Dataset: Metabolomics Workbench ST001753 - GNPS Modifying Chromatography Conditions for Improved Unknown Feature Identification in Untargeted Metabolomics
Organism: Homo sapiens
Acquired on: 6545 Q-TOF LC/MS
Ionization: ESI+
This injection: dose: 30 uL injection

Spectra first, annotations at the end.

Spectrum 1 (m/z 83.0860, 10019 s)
40.9880 (54); 41.0392 (817) <C3H5+ (loss of C3H6)>; 49.9868 (83); 53.0392 (123) <C4H5+ (loss of C2H6)>; 53.9393 (673); 54.9475 (344); 55.0545 (1000) <C4H7+ (loss of C2H4)>; 55.9325 (50); 56.9353 (132); 68.9513 (123); 81.0690 (120)
Spectrum 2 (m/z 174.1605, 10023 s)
41.0384 (58) <C3H5+>; 46.0648 (122) <C2H8N+>; 58.0648 (388) <C3H8N+>; 76.9261 (55); 84.0776 (129); 86.0963 (193) <C5H12N+ (loss of C3H8N2O)>; 104.9492 (81); 128.9103 (57); 128.9862 (76); 129.1024 (1000) <C6H13N2O+ (loss of C2H7N)>; 132.9026 (62)
Spectrum 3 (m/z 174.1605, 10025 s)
55.9348 (36); 58.0651 (126) <C3H8N+>; 86.0972 (112) <C5H12N+ (loss of C3H8N2O)>; 87.1008 (43); 98.9835 (91); 103.1215 (65); 129.1018 (1000) <C6H13N2O+ (loss of C2H7N)>; 140.9093 (54)
Spectrum 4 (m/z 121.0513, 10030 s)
42.0342 (17); 43.0285 (18); 52.0185 (43) <C3H2N+ (loss of C2H3N3)>; 60.9867 (57); 67.0290 (140) <C3H3N2+ (loss of C2H2N2)>; 77.0130 (25) <C4HN2+ (loss of CH4N2)>; 79.9416 (59); 94.0400 (532) <C4H4N3+ (loss of HCN)>; 121.0507 (1000) <C5H5N4+ precursor>
Spectrum 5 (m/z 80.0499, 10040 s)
47.9510 (29); 51.9846 (113); 53.0392 (369) <C4H5+ (loss of HCN)>; 53.0699 (15); 80.0492 (1000) <C5H6N+ precursor>
Spectrum 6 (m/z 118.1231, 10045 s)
44.0501 (1000) <C2H6N+ (loss of C4H10O)>; 45.0341 (469) <C2H5O+ (loss of C4H11N)>; 46.0652 (44) <C2H8N+ (loss of C4H8O)>; 55.9349 (41); 58.0657 (483) <C3H8N+ (loss of C3H8O)>; 59.0732 (712); 67.9352 (51); 71.9298 (129); 72.0814 (616) <C4H10N+ (loss of C2H6O)>; 72.9370 (283); 73.9378 (46); 74.0969 (192) <C4H12N+ (loss of C2H4O)>; 89.9395 (60); 100.1119 (278) <C6H14N+ (loss of H2O)>; 118.1227 (163) <C6H16NO+ precursor>
Spectrum 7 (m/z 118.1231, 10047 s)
44.0500 (1000) <C2H6N+ (loss of C4H10O)>; 45.0339 (488) <C2H5O+ (loss of C4H11N)>; 46.0654 (64) <C2H8N+ (loss of C4H8O)>; 55.9340 (42); 58.0652 (576) <C3H8N+ (loss of C3H8O)>; 59.0731 (742); 67.9344 (57); 71.9291 (96); 72.0808 (595) <C4H10N+ (loss of C2H6O)>; 72.9369 (384); 74.0968 (318) <C4H12N+ (loss of C2H4O)>; 100.1117 (414) <C6H14N+ (loss of H2O)>; 118.1231 (124) <C6H16NO+ precursor>
Spectrum 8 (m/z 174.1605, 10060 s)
41.0395 (38); 56.0149 (53); 58.0658 (437) <C3H8N+>; 84.0820 (109); 86.0970 (310) <C5H12N+ (loss of C3H8N2O)>; 103.0174 (57); 103.1240 (75); 129.1024 (1000) <C6H13N2O+ (loss of C2H7N)>
Spectrum 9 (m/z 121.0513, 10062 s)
52.0185 (77) <C3H2N+ (loss of C2H3N3)>; 60.9867 (28); 66.0208 (25); 67.0299 (181) <C3H3N2+ (loss of C2H2N2)>; 77.0149 (26); 79.9427 (81); 94.0402 (721) <C4H4N3+ (loss of HCN)>; 121.0507 (1000) <C5H5N4+ precursor>
Spectrum 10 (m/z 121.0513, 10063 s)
43.0292 (23); 52.0184 (24) <C3H2N+ (loss of C2H3N3)>; 60.9869 (47); 67.0294 (236) <C3H3N2+ (loss of C2H2N2)>; 79.9420 (59); 94.0401 (596) <C4H4N3+ (loss of HCN)>; 121.0508 (1000) <C5H5N4+ precursor>
Spectrum 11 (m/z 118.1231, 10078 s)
44.0501 (1000) <C2H6N+ (loss of C4H10O)>; 45.0342 (409) <C2H5O+ (loss of C4H11N)>; 46.0660 (88) <C2H8N+ (loss of C4H8O)>; 55.9345 (44); 58.0655 (709) <C3H8N+ (loss of C3H8O)>; 59.0734 (578); 70.0646 (41) <C4H8N+ (loss of C2H8O)>; 71.9297 (180); 72.0807 (548) <C4H10N+ (loss of C2H6O)>; 72.9370 (342); 74.0968 (148) <C4H12N+ (loss of C2H4O)>; 100.1122 (379) <C6H14N+ (loss of H2O)>; 118.1222 (186) <C6H16NO+ precursor>
Spectrum 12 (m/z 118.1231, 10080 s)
44.0500 (1000) <C2H6N+ (loss of C4H10O)>; 45.0339 (425) <C2H5O+ (loss of C4H11N)>; 46.0656 (48) <C2H8N+ (loss of C4H8O)>; 58.0657 (764) <C3H8N+ (loss of C3H8O)>; 59.0733 (887); 67.9352 (68); 71.9296 (176); 72.0811 (526) <C4H10N+ (loss of C2H6O)>; 72.9367 (208); 74.0967 (179) <C4H12N+ (loss of C2H4O)>; 76.9327 (32); 100.1120 (430) <C6H14N+ (loss of H2O)>; 118.1229 (168) <C6H16NO+ precursor>
Spectrum 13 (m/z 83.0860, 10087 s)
41.0385 (499) <C3H5+ (loss of C3H6)>; 43.0548 (142) <C3H7+ (loss of C3H4)>; 51.0100 (133); 53.9390 (100); 54.9474 (518); 55.0545 (1000) <C4H7+ (loss of C2H4)>; 55.9355 (118)
Spectrum 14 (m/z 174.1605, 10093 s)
58.0654 (525) <C3H8N+>; 84.0804 (98) <C5H10N+ (loss of C3H10N2O)>; 86.0972 (184) <C5H12N+ (loss of C3H8N2O)>; 88.9794 (90); 103.1230 (68) <C5H15N2+ (loss of C3H5NO)>; 129.1026 (1000) <C6H13N2O+ (loss of C2H7N)>; 132.9025 (37); 133.0102 (104)
Spectrum 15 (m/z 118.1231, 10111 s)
44.0501 (1000) <C2H6N+ (loss of C4H10O)>; 45.0341 (511) <C2H5O+ (loss of C4H11N)>; 46.0657 (97) <C2H8N+ (loss of C4H8O)>; 55.9343 (50); 58.0656 (671) <C3H8N+ (loss of C3H8O)>; 59.0735 (744); 67.9349 (51); 71.9294 (166); 72.0810 (508) <C4H10N+ (loss of C2H6O)>; 72.9370 (257); 73.9372 (80); 74.0967 (284) <C4H12N+ (loss of C2H4O)>; 100.1120 (357) <C6H14N+ (loss of H2O)>; 118.1222 (162) <C6H16NO+ precursor>
Spectrum 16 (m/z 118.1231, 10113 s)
44.0500 (1000) <C2H6N+ (loss of C4H10O)>; 45.0343 (472) <C2H5O+ (loss of C4H11N)>; 46.0656 (82) <C2H8N+ (loss of C4H8O)>; 55.9349 (55); 58.0658 (890) <C3H8N+ (loss of C3H8O)>; 59.0733 (564); 67.9356 (46); 70.0656 (70) <C4H8N+ (loss of C2H8O)>; 71.9292 (97); 72.0812 (529) <C4H10N+ (loss of C2H6O)>; 72.9373 (322); 74.0967 (182) <C4H12N+ (loss of C2H4O)>; 89.9374 (38); 100.1118 (320) <C6H14N+ (loss of H2O)>; 118.1220 (157) <C6H16NO+ precursor>
Spectrum 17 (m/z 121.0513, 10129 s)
43.0290 (48); 52.0188 (47) <C3H2N+ (loss of C2H3N3)>; 60.9862 (46); 67.0295 (219) <C3H3N2+ (loss of C2H2N2)>; 79.9429 (30); 94.0399 (488) <C4H4N3+ (loss of HCN)>; 121.0510 (1000) <C5H5N4+ precursor>
Spectrum 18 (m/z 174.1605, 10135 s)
58.0657 (287) <C3H8N+>; 84.0816 (39); 86.0963 (348) <C5H12N+ (loss of C3H8N2O)>; 100.9572 (58); 103.1226 (180) <C5H15N2+ (loss of C3H5NO)>; 117.9591 (65); 129.1022 (1000) <C6H13N2O+ (loss of C2H7N)>; 132.9054 (63); 146.8962 (111)
Spectrum 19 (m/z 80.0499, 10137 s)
53.0389 (581) <C4H5+ (loss of HCN)>; 53.9385 (30); 61.9739 (149); 78.0342 (121); 80.0494 (1000) <C5H6N+ precursor>
Spectrum 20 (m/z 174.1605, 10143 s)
58.0656 (439) <C3H8N+>; 86.0961 (290) <C5H12N+ (loss of C3H8N2O)>; 118.0652 (53); 128.1403 (64); 129.1020 (1000) <C6H13N2O+ (loss of C2H7N)>; 132.9030 (67); 141.9846 (52)
Spectrum 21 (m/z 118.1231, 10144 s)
44.0501 (953) <C2H6N+ (loss of C4H10O)>; 45.0339 (515) <C2H5O+ (loss of C4H11N)>; 46.0653 (136) <C2H8N+ (loss of C4H8O)>; 58.0657 (1000) <C3H8N+ (loss of C3H8O)>; 59.0734 (530); 67.9350 (44); 70.0646 (66) <C4H8N+ (loss of C2H8O)>; 71.9293 (179); 72.0808 (744) <C4H10N+ (loss of C2H6O)>; 72.9371 (338); 73.9370 (52); 74.0965 (280) <C4H12N+ (loss of C2H4O)>; 89.9391 (65); 100.1118 (442) <C6H14N+ (loss of H2O)>; 118.1216 (155) <C6H16NO+ precursor>
Spectrum 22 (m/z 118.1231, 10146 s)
44.0499 (1000) <C2H6N+ (loss of C4H10O)>; 45.0341 (425) <C2H5O+ (loss of C4H11N)>; 46.0652 (53) <C2H8N+ (loss of C4H8O)>; 58.0655 (717) <C3H8N+ (loss of C3H8O)>; 59.0730 (687); 68.9341 (40); 68.9412 (31); 71.9296 (204); 72.0809 (542) <C4H10N+ (loss of C2H6O)>; 72.9365 (360); 74.0967 (292) <C4H12N+ (loss of C2H4O)>; 89.9380 (55); 100.1121 (275) <C6H14N+ (loss of H2O)>; 118.1219 (268) <C6H16NO+ precursor>
Spectrum 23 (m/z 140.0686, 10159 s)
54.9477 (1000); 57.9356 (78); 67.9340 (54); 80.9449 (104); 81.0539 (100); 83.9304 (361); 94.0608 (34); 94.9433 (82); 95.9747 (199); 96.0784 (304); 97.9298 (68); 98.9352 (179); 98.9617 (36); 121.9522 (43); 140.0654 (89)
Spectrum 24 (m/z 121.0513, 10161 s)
43.0298 (45); 52.0189 (50) <C3H2N+ (loss of C2H3N3)>; 60.9874 (132); 67.0294 (159) <C3H3N2+ (loss of C2H2N2)>; 79.9426 (114); 94.0402 (685) <C4H4N3+ (loss of HCN)>; 121.0506 (1000) <C5H5N4+ precursor>
Spectrum 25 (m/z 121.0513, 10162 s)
40.0200 (17); 52.0187 (37) <C3H2N+ (loss of C2H3N3)>; 60.9870 (101); 67.0292 (126) <C3H3N2+ (loss of C2H2N2)>; 69.0441 (18); 77.0372 (17); 79.9417 (26); 92.8984 (17); 94.0398 (492) <C4H4N3+ (loss of HCN)>; 121.0508 (1000) <C5H5N4+ precursor>

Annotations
1 (83.0860): Composition C6H11+; not identified further.
2 (174.1605): Composition C8H20N3O+; not identified further.
Structure candidates for C8H19N3O [M+H]+, most likely first: 1-[3-(dimethylamino)propyl]-3-ethylurea, CCNC(=O)NCCCN(C)C 19%; other 81%
3 (174.1605): Composition C8H20N3O+; not identified further.
Structure candidates for C8H19N3O [M+H]+, most likely first: 1-[3-(dimethylamino)propyl]-3-ethylurea, CCNC(=O)NCCCN(C)C 20%; other 80%
4 (121.0513): [M+H]+ of Purine (C5H4N4); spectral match. c1ncc2nc[nH]c2n1. (Organoheterocyclic compounds / Imidazopyrimidines)
5 (80.0499): Composition C5H6N+; not identified further.
6 (118.1231): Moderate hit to N,N-Diethylethanolamine, CCN(CC)CCO; C6H15NO as [M+H]+. The formula is firmer than the structure. Belongs to Organic nitrogen compounds > Organonitrogen compounds.
7 (118.1231): Formula C6H15NO, ion [M+H]+. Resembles N,N-Diethylethanolamine (CCN(CC)CCO) but not peak for peak; possibly an isomer.
8 (174.1605): Composition C8H20N3O+; not identified further.
Structure candidates for C8H19N3O [M+H]+, most likely first: 1-[3-(dimethylamino)propyl]-3-ethylurea, CCNC(=O)NCCCN(C)C 20%; other 80%
9 (121.0513): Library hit: Purine; C5H4N4; [M+H]+; c1ncc2nc[nH]c2n1. Compound class: Imidazopyrimidines.
10 (121.0513): Purine, C5H4N4, [M+H]+, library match (level 2). SMILES c1ncc2nc[nH]c2n1
11 (118.1231): Level 3: C6H15NO | [M+H]+ | N,N-Diethylethanolamine or isomer | CCN(CC)CCO. Belongs to Organic nitrogen compounds > Organonitrogen compounds.
12 (118.1231): Tentative: N,N-Diethylethanolamine (C6H15NO, [M+H]+), C(O)CN(CC)CC, or a close isomer.
13 (83.0860): Composition C6H11+; not identified further.
14 (174.1605): Composition C8H20N3O+; not identified further.
Structure candidates for C8H19N3O [M+H]+, most likely first: 1-[3-(dimethylamino)propyl]-3-ethylurea, CCNC(=O)NCCCN(C)C 20%; other 80%
15 (118.1231): Tentative: N,N-Diethylethanolamine (C6H15NO, [M+H]+), CCN(CC)CCO, or a close isomer. Class: Organonitrogen compounds.
16 (118.1231): Tentative: N,N-Diethylethanolamine (C6H15NO, [M+H]+), CCN(CC)CCO, or a close isomer.
17 (121.0513): Level 2: Purine | C5H4N4 | [M+H]+ | c1ncc2nc[nH]c2n1. (Imidazopyrimidines)
18 (174.1605): Composition C8H20N3O+; not identified further.
Structure candidates for C8H19N3O [M+H]+, most likely first: 1-[3-(dimethylamino)propyl]-3-ethylurea, CCNC(=O)NCCCN(C)C 20%; other 80%
19 (80.0499): Composition C5H6N+; not identified further.
20 (174.1605): Composition C8H20N3O+; not identified further.
Structure candidates for C8H19N3O [M+H]+, most likely first: 1-[3-(dimethylamino)propyl]-3-ethylurea, CCNC(=O)NCCCN(C)C 20%; other 80%
21 (118.1231): [M+H]+ of C6H15NO. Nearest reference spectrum N,N-Diethylethanolamine, CCN(CC)CCO; the fit is partial, so an isomer is as likely. Belongs to Organic nitrogen compounds > Organonitrogen compounds.
22 (118.1231): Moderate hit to N,N-Diethylethanolamine, CCN(CC)CCO; C6H15NO as [M+H]+. The formula is firmer than the structure. (Organic nitrogen compounds > Organonitrogen compounds)
23 (140.0686): Unassigned.
24 (121.0513): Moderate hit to Purine, c12ncncc1nc[nH]2; C5H4N4 as [M+H]+. The formula is firmer than the structure.
25 (121.0513): Level 2: Purine | C5H4N4 | [M+H]+ | c1ncc2nc[nH]c2n1
